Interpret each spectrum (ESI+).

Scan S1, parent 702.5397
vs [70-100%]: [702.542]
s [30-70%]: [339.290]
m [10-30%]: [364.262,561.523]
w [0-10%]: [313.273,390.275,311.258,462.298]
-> Fragment formulas: 561.523 C37H69O3+, 339.290 C21H39O3+, 313.273 C19H37O3+. Likely formula C39H76NO7P ([M+H]+, ion C39H77NO7P+). Likely class: Glycerophospholipids. Confidence 1.00. Retention 7.2 min.

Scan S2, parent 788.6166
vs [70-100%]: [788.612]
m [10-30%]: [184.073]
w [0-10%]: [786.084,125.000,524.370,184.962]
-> Assigned ions: 524.370 C26H55NO7P+, 184.073 C5H15NO4P+, 125.000 C2H6O4P+. PC 36:1, C44H86NO8P, [M+H]+; phosphatidylcholine by its class-specific fragments. Retention 7.2 min.

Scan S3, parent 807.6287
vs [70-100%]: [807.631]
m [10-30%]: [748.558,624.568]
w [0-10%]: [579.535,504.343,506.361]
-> Lipid SM 40:2;O2 (C45H89N2O6P, [M+Na]+); chains and positions are not fixed. Confidence 0.98. Retention 7.2 min.

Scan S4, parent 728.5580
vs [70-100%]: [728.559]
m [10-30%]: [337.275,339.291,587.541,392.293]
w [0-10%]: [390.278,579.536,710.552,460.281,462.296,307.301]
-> Main product ions: 587.541 C39H71O3+, 579.536 C37H71O4+, 339.291 C21H39O3+, 337.275 C21H37O3+. Likely formula C41H78NO7P ([M+H]+, ion C41H79NO7P+). Confidence 0.99. Retention 7.2 min.

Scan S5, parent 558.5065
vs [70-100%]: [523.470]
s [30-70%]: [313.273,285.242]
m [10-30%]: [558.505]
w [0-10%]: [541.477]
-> Peaks explained: 523.470 C33H63O4+, 313.273 C19H37O3+, 285.242 C17H33O3+. [M+NH4]+ of DG 14:0_16:0, C33H64O5 (rule-based lipid annotation). Retention 7.4 min.

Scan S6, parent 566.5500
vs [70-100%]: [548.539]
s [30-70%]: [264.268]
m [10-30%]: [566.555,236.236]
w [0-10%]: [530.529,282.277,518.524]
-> Fragment formulas: 548.539 C36H70NO2+, 264.268 C18H34N+. ceramide; Cer 36:1;O2; C36H71NO3; [M+H]+. Retention 7.5 min.

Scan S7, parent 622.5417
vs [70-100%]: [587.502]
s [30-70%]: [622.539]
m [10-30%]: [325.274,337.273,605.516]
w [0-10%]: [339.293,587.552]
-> Fragment formulas: 587.502 C38H67O4+, 337.273 C21H37O3+, 325.274 C20H37O3+. diacylglycerol; DG 17:1_18:2; C38H68O5; [M+NH4]+. Retention 7.5 min.

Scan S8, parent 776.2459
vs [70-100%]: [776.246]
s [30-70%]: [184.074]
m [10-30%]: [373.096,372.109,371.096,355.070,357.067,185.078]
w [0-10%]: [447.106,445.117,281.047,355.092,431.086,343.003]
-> Unassigned. Retention 7.5 min.

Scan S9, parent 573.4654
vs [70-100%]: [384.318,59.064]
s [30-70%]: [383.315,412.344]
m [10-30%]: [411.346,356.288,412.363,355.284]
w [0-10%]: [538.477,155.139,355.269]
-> Unknown. Retention 7.5 min.

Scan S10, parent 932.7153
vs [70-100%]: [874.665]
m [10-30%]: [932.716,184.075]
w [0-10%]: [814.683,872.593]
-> No confident match or formula. Retention 7.6 min.

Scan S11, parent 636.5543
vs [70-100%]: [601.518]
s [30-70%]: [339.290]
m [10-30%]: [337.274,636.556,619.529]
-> Fragment formulas: 619.529 C39H71O5+, 601.518 C39H69O4+, 339.290 C21H39O3+, 337.274 C21H37O3+. Fragments are those of a diacylglycerol. Mass fits DG 18:1_18:2, C39H70O5, as [M+NH4]+. Retention 7.8 min.

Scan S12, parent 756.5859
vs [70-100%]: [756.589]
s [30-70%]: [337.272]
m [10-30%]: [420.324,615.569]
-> Fragments: 615.569 C41H75O3+, 420.324 C22H47NO4P+, 337.272 C21H37O3+. Likely formula C43H82NO7P ([M+H]+, ion C43H83NO7P+). Likely class: Glycerophospholipids. Confidence 0.99. Retention 7.9 min.

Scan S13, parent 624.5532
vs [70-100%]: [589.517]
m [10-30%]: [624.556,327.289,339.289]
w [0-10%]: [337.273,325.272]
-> Fragment formulas: 589.517 C38H69O4+, 327.289 C20H39O3+. Likely formula C38H70O5 ([M+NH4]+, ion C38H74NO5+). Likely class: Glycerolipids. Confidence 0.98. Retention 7.9 min.

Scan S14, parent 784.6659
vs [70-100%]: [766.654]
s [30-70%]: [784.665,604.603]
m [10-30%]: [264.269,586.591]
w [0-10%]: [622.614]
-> Assigned ions: 766.654 C46H88NO7+, 622.614 C40H80NO3+, 604.603 C40H78NO2+, 586.591 C40H76NO+, 264.269 C18H34N+. Likely formula C46H89NO8 ([M+H]+, ion C46H90NO8+). Likely class: Sphingolipids. Confidence 1.00. Retention 7.9 min.

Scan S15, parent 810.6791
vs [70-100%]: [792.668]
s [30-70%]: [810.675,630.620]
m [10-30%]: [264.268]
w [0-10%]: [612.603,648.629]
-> Tentative: HexCer 18:1;O2/24:1 (C48H91NO8, [M+H]+). Retention 8.0 min.

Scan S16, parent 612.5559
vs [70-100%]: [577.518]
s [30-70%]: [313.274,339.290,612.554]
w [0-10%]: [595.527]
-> Fragment formulas: 577.518 C37H69O4+, 339.290 C21H39O3+, 313.274 C19H37O3+. Fragments are those of a diacylglycerol. Mass fits DG 16:0_18:1, C37H70O5, as [M+NH4]+. Retention 8.0 min.

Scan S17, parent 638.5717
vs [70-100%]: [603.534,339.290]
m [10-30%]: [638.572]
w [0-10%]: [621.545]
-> Assigned ions: 621.545 C39H73O5+, 603.534 C39H71O4+, 339.290 C21H39O3+. Fragments are those of a diacylglycerol. Mass fits DG 18:1_18:1, C39H72O5, as [M+NH4]+. Retention 8.1 min.

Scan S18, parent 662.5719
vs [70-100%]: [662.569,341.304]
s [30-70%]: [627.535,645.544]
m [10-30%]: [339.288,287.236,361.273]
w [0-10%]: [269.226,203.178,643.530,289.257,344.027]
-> Peaks explained: 645.544 C41H73O5+, 627.535 C41H71O4+, 361.273 C23H37O3+, 341.304 C21H41O3+, 339.288 C21H39O3+, 287.236 C20H31O+. Level 3: DG 38:4 | C41H72O5 | [M+NH4]+. Sum composition; the individual chains are not resolved. Retention 8.1 min.

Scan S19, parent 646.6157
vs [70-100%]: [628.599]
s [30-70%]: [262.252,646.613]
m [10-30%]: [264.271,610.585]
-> Assigned ions: 628.599 C42H78NO2+, 264.271 C18H34N+, 262.252 C18H32N+. Likely formula C42H79NO3 ([M+H]+, ion C42H80NO3+). Likely class: Sphingolipids. Confidence 0.99. Retention 8.2 min.

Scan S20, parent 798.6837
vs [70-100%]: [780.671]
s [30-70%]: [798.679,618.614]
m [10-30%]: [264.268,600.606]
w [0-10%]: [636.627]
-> Peaks explained: 780.671 C47H90NO7+, 636.627 C41H82NO3+, 600.606 C41H78NO+, 264.268 C18H34N+. Likely formula C47H91NO8 ([M+H]+, ion C47H92NO8+). Likely class: Sphingolipids. Confidence 1.00. Retention 8.2 min.

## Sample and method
Run details: run type: pooled QC; method: positive mode
Data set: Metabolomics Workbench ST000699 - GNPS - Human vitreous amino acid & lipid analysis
Tags: Metabolomics Workbench, ST000699, MS analysis
